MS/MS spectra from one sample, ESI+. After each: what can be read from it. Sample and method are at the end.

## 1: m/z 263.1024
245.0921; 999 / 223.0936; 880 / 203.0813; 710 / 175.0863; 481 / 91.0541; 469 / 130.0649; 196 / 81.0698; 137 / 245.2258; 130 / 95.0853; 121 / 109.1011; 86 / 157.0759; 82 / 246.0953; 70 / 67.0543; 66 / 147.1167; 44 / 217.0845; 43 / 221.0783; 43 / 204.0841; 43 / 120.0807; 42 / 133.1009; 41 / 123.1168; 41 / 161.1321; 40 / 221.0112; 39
Likely formula C13H14N2O4 ([M+H]+, ion C13H15N2O4+). Class: Carboxylic acids and derivatives. Estimated probability 0.98. Retention time: 1.6 min.
Assigned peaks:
67.0543 C5H7+
81.0698 C6H9+
91.0541 C7H7+
95.0853 C7H11+
120.0807 C8H10N+
130.0649 C9H8N+
133.1009 C10H13+
147.1167 C11H15+
157.0759 C10H9N2+
175.0863 C10H11N2O+ loss of C3H4O3
203.0813 C11H11N2O2+ loss of C2H4O2
245.0921 C13H13N2O3+ loss of H2O
Chance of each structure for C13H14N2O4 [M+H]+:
O=C(O)CC1NC(=O)C(Cc2ccccc2)NC1=O (0.46)
none of these (0.54)

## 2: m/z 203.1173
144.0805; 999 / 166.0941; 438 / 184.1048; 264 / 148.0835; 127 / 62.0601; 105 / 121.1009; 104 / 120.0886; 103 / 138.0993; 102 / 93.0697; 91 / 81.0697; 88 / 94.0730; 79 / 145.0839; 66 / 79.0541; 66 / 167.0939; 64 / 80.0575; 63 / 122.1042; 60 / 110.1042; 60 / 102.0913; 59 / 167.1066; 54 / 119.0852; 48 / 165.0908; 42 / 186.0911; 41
Ion formula C12H15N2O+; adduct and structure open. Estimated probability 1.00. Retention time: 1.6 min.
Assigned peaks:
62.0601 C2H8NO+
79.0541 C6H7+
81.0697 C6H9+
93.0697 C7H9+
119.0852 C9H11+ loss of C3H4N2O
121.1009 C9H13+ loss of C3H2N2O
144.0805 C10H10N+ loss of C2H5NO
186.0911 C12H12NO+ loss of NH3
Chance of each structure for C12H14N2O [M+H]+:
N-Acetyltryptamine, CC(=O)NCCc1c[nH]c2ccccc12 (0.10)
none of these (0.90)

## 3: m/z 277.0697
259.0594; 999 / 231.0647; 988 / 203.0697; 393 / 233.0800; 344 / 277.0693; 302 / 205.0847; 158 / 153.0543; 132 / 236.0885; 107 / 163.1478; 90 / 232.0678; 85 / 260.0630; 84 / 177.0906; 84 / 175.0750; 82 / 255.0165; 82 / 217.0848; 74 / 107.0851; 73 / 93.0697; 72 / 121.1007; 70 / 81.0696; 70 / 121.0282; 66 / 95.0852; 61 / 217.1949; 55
Likely formula C14H12O6 ([M+H]+, ion C14H13O6+). Estimated probability 0.95. Retention time: 1.5 min.
Assigned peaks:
81.0696 C6H9+
93.0697 C7H9+
121.0282 C7H5O2+
153.0543 C8H9O3+
175.0750 C11H11O2+
177.0906 C11H13O2+ loss of C3O4
203.0697 C12H11O3+ loss of C2H2O3
205.0847 C12H13O3+ loss of C2O3
231.0647 C13H11O4+ loss of CH2O2
233.0800 C13H13O4+ loss of CO2
259.0594 C14H11O5+ loss of H2O
277.0693 C14H13O6+ precursor

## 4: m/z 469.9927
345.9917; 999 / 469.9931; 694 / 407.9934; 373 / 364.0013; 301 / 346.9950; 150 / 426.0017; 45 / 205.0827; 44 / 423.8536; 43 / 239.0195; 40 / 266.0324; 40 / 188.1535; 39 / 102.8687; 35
No annotation. Retention time: 1.7 min.

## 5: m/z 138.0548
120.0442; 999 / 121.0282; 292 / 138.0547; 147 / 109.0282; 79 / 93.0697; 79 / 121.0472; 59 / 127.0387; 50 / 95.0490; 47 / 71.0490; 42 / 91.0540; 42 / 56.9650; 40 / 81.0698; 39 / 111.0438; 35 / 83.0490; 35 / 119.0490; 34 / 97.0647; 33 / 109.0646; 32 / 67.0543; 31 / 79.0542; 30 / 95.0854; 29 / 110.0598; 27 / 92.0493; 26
Ion formula C7H8NO2+; adduct and structure open. Estimated probability 1.00. Retention time: 1.8 min.
Assigned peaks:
71.0490 C4H7O+ loss of C3HNO
95.0490 C6H7O+ loss of HNCO
109.0282 C6H5O2+ loss of CH3N
120.0442 C7H6NO+ loss of H2O
121.0282 C7H5O2+ loss of NH3
138.0547 C7H8NO2+ precursor

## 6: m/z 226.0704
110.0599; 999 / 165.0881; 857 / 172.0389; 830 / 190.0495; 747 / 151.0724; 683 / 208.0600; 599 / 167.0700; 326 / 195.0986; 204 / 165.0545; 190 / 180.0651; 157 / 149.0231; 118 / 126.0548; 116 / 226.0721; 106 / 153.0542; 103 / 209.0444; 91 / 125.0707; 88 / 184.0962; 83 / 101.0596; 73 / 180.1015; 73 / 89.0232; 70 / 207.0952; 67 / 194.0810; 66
Likely formula C10H11NO5 ([M+H]+, ion C10H12NO5+). Estimated probability 0.98. Retention time: 1.7 min.
Assigned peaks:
89.0232 C3H5O3+
101.0596 C5H9O2+
110.0599 C6H8NO+
126.0548 C6H8NO2+
149.0231 C8H5O3+ loss of C2H7NO2
153.0542 C8H9O3+ loss of C2H3NO2
165.0545 C9H9O3+ loss of CH3NO2
167.0700 C9H11O3+ loss of CHNO2
172.0389 C10H6NO2+ loss of 3 H2O
180.0651 C9H10NO3+ loss of CH2O2
190.0495 C10H8NO3+ loss of 2 H2O
208.0600 C10H10NO4+ loss of H2O
209.0444 C10H9O5+ loss of NH3
226.0721 C10H12NO5+ precursor
Chance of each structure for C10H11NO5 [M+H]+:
O=C(O)CC(O)C(=O)Nc1ccccc1O (in silico) (0.07)
O=C(CC(O)C(=O)O)Nc1ccccc1O (in silico) (0.03)
none of these (0.90)

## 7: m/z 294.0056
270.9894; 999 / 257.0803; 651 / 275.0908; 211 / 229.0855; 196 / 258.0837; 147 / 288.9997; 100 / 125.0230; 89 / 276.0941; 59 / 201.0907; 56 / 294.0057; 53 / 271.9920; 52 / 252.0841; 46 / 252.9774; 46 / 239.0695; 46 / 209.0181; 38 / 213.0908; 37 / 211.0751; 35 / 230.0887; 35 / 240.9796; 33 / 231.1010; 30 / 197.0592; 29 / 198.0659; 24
No confident match or formula. Retention time: 1.9 min.

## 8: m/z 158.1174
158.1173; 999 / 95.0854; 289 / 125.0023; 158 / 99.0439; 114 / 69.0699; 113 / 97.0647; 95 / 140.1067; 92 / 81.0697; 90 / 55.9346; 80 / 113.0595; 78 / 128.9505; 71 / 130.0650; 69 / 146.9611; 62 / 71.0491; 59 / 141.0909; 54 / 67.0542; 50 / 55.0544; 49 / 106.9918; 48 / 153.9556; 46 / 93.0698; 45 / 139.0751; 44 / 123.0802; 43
Ion formula C8H16NO2+; adduct and structure open. Estimated probability 0.98. Retention time: 1.6 min.
Assigned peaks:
55.0544 C4H7+
67.0542 C5H7+ loss of C3H9NO2
69.0699 C5H9+ loss of C3H7NO2
71.0491 C4H7O+ loss of C4H9NO
81.0697 C6H9+ loss of C2H7NO2
93.0698 C7H9+ loss of CH7NO2
95.0854 C7H11+ loss of CH5NO2
97.0647 C6H9O+ loss of C2H7NO
99.0439 C5H7O2+ loss of C3H9N
113.0595 C6H9O2+ loss of C2H7N
123.0802 C8H11O+ loss of H2O + NH3
141.0909 C8H13O2+ loss of NH3
158.1173 C8H16NO2+ precursor

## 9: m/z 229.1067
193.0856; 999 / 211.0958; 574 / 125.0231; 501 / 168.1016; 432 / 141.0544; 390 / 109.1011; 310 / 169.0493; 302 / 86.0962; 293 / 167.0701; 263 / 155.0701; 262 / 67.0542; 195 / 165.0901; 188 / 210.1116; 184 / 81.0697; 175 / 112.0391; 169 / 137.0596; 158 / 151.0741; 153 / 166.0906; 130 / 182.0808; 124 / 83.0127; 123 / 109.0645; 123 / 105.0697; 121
C11H17O5+ fits the precursor and fragments; [M+H]+ of C11H16O5. Structure not assigned. Retention time: 1.7 min.
Assigned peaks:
67.0542 C5H7+
81.0697 C6H9+
83.0127 C4H3O2+
105.0697 C8H9+
109.0645 C7H9O+
109.1011 C8H13+
125.0231 C6H5O3+
137.0596 C8H9O2+ loss of C3H8O3
141.0544 C7H9O3+ loss of C4H8O2
151.0741 C9H11O2+ loss of C2H6O3
155.0701 C8H11O3+ loss of C3H6O2
165.0901 C10H13O2+ loss of CH2O2 + H2O
167.0701 C9H11O3+ loss of C2H6O2
169.0493 C8H9O4+ loss of C3H8O
193.0856 C11H13O3+ loss of 2 H2O
211.0958 C11H15O4+ loss of H2O

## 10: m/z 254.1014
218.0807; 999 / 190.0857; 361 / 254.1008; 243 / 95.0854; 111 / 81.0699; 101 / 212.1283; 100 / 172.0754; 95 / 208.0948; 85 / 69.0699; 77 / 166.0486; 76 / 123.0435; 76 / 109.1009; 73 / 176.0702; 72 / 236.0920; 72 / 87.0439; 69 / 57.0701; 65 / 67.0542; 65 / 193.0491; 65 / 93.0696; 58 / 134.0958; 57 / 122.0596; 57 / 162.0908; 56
Ion formula C12H16NO5+; adduct and structure open. Estimated probability 1.00. Retention time: 1.8 min.
Assigned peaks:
57.0701 C4H9+
67.0542 C5H7+
69.0699 C5H9+
81.0699 C6H9+
87.0439 C4H7O2+
93.0696 C7H9+
95.0854 C7H11+
109.1009 C8H13+
122.0596 C7H8NO+
123.0435 C7H7O2+
134.0958 C9H12N+
162.0908 C10H12NO+ loss of C2H4O4
166.0486 C8H8NO3+ loss of C4H8O2
172.0754 C11H10NO+ loss of CH6O4
176.0702 C10H10NO2+ loss of C2H6O3
190.0857 C11H12NO2+ loss of CH2O2 + H2O
193.0491 C10H9O4+ loss of C2H7NO
218.0807 C12H12NO3+ loss of 2 H2O
236.0920 C12H14NO4+ loss of H2O
254.1008 C12H16NO5+ precursor
Chance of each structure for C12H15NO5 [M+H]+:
O=Cc1ccc2n1CC1(CC(O)C(O)CO1)OC2 (0.12)
none of these (0.88)

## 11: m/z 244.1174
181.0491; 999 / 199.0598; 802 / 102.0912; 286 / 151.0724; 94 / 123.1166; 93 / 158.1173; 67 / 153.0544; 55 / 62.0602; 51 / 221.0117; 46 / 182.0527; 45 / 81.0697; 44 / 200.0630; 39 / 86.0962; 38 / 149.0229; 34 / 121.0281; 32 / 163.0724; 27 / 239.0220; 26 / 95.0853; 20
Ion formula C11H18NO5+; adduct and structure open. Estimated probability 0.98. Retention time: 1.8 min.
Assigned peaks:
81.0697 C6H9+
123.1166 C9H15+
153.0544 C8H9O3+ loss of C3H9NO2
158.1173 C8H16NO2+ loss of C3H2O3
181.0491 C9H9O4+ loss of C2H9NO
199.0598 C9H11O5+ loss of C2H7N

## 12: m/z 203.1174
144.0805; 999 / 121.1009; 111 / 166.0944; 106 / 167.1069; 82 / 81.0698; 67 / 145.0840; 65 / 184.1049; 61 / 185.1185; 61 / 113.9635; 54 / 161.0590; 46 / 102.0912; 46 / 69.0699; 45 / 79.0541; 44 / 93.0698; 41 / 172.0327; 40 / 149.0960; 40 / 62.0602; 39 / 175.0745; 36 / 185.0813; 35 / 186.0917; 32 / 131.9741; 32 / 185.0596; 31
Ion formula C12H15N2O+; adduct and structure open. Estimated probability 1.00. Retention time: 2.0 min.
Assigned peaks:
69.0699 C5H9+
79.0541 C6H7+
81.0698 C6H9+
93.0698 C7H9+
121.1009 C9H13+ loss of C3H2N2O
144.0805 C10H10N+ loss of C2H5NO
149.0960 C10H13O+ loss of C2H2N2
Chance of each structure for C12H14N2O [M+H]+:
N-Acetyltryptamine, CC(=O)NCCc1c[nH]c2ccccc12 (0.10)
none of these (0.90)

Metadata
Organism or sample type: Alternaria
Mass spectrometer: Q Exactive
This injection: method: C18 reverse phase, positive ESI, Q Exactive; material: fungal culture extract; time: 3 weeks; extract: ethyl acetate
Data set: Chemical and Genetic Fungal Diversity
